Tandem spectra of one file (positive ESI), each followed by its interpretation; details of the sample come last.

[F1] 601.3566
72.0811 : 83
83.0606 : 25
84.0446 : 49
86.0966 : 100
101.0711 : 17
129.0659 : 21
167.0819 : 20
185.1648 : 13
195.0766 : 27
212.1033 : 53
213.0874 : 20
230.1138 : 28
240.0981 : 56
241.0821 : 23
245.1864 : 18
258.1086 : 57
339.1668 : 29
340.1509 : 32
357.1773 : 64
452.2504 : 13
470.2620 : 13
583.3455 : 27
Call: Ion C27H49N6O9+, likely [M+H]+ of C27H48N6O9; structure open. Class: Carboxylic acids and derivatives. (p = 0.99). Retention 494 s.
Peak assignments: 583.3455: C27H47N6O8+ loss of H2O; 470.2620: C21H36N5O7+ loss of C6H13NO2; 452.2504: C21H34N5O6+ loss of C6H15NO3; 357.1773: C15H25N4O6+; 340.1509: C15H22N3O6+; 258.1086: C10H16N3O5+; 245.1864: C12H25N2O3+; 241.0821: C10H13N2O5+; 240.0981: C10H14N3O4+; 230.1138: C9H16N3O4+; 213.0874: C9H13N2O4+; 212.1033: C9H14N3O3+; 195.0766: C9H11N2O3+; 185.1648: C10H21N2O+; 167.0819: C8H11N2O2+; 129.0659: C5H9N2O2+; 101.0711: C4H9N2O+; 86.0966: C5H12N+; 84.0446: C4H6NO+; 83.0606: C4H7N2+; 72.0811: C4H10N+

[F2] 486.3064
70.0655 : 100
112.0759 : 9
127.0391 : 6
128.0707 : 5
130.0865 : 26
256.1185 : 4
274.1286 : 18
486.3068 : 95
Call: Ion formula C25H44NO8+; adduct and structure open. (p = 0.95). Retention 497 s.
Peak assignments: 486.3068: C25H44NO8+ precursor; 274.1286: C12H20NO6+; 256.1185: C12H18NO5+; 130.0865: C6H12NO2+; 128.0707: C6H10NO2+; 127.0391: C6H7O3+; 112.0759: C6H10NO+; 70.0655: C4H8N+

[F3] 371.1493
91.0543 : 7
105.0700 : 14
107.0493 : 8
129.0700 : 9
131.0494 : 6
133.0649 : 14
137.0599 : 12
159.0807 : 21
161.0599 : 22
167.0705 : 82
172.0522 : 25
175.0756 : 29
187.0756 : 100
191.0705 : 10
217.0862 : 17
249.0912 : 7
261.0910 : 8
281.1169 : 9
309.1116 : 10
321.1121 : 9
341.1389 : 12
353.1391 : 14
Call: Ion formula probably C21H23O6+. (p = 0.78). Retention 494 s.
Peak assignments: 353.1391: C21H21O5+ loss of H2O; 341.1389: C20H21O5+ loss of CH2O; 321.1121: C20H17O4+ loss of CH6O2; 309.1116: C19H17O4+ loss of C2H6O2; 281.1169: C18H17O3+ loss of C3H6O3; 261.0910: C18H13O2+ loss of C3H10O4; 249.0912: C17H13O2+ loss of C4H10O4; 217.0862: C13H13O3+ loss of C8H10O3; 191.0705: C11H11O3+ loss of C10H12O3; 187.0756: C12H11O2+ loss of C9H12O4; 175.0756: C11H11O2+ loss of C10H12O4; 172.0522: C11H8O2+•; 167.0705: C9H11O3+; 161.0599: C10H9O2+; 159.0807: C11H11O+; 137.0599: C8H9O2+; 133.0649: C9H9O+; 131.0494: C9H7O+; 129.0700: C10H9+; 107.0493: C7H7O+; 105.0700: C8H9+; 91.0543: C7H7+

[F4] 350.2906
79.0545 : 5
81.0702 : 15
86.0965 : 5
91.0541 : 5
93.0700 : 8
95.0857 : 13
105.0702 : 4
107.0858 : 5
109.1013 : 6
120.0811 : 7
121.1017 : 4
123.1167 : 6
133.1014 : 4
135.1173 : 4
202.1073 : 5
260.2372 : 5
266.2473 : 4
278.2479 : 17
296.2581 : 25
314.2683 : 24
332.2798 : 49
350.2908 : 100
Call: Ion C18H40NO5+, likely [M+H]+ of C18H39NO5; structure open. (p = 0.96). Retention 496 s.
Peak assignments: 350.2908: C18H40NO5+ precursor; 332.2798: C18H38NO4+ loss of H2O; 314.2683: C18H36NO3+ loss of 2 H2O; 296.2581: C18H34NO2+ loss of 3 H2O; 278.2479: C18H32NO+ loss of H8O4; 266.2473: C17H32NO+ loss of CH8O4; 260.2372: C18H30N+ loss of H10O5; 135.1173: C10H15+; 133.1014: C10H13+; 123.1167: C9H15+; 121.1017: C9H13+; 120.0811: C8H10N+; 109.1013: C8H13+; 107.0858: C8H11+; 105.0702: C8H9+; 95.0857: C7H11+; 93.0700: C7H9+; 91.0541: C7H7+; 86.0965: C5H12N+; 81.0702: C6H9+; 79.0545: C6H7+

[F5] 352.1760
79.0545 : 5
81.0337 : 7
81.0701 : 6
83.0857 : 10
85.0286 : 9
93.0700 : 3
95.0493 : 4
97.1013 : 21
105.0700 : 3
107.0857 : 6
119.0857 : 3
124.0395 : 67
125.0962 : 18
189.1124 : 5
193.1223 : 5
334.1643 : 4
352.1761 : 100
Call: Level 4: C18H25NO6 | [M+H]+. Retention 497 s.
Peak assignments: 352.1761: C18H26NO6+ precursor; 334.1643: C18H24NO5+ loss of H2O; 193.1223: C12H17O2+ loss of C6H9NO4; 189.1124: C9H17O4+ loss of C9H9NO2; 125.0962: C8H13O+; 124.0395: C6H6NO2+; 119.0857: C9H11+; 107.0857: C8H11+; 105.0700: C8H9+; 97.1013: C7H13+; 95.0493: C6H7O+; 93.0700: C7H9+; 85.0286: C4H5O2+; 83.0857: C6H11+; 81.0701: C6H9+; 81.0337: C5H5O+; 79.0545: C6H7+

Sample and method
Species named by the depositors: Solanum lycopersicum
Acquired on: Q Exactive
This injection: material: soil; method: Scherzo column, positive ESI, Q Exactive; extract: methanol-water (1:1)
Study: Tomato Endophyte Positive Mode
MassIVE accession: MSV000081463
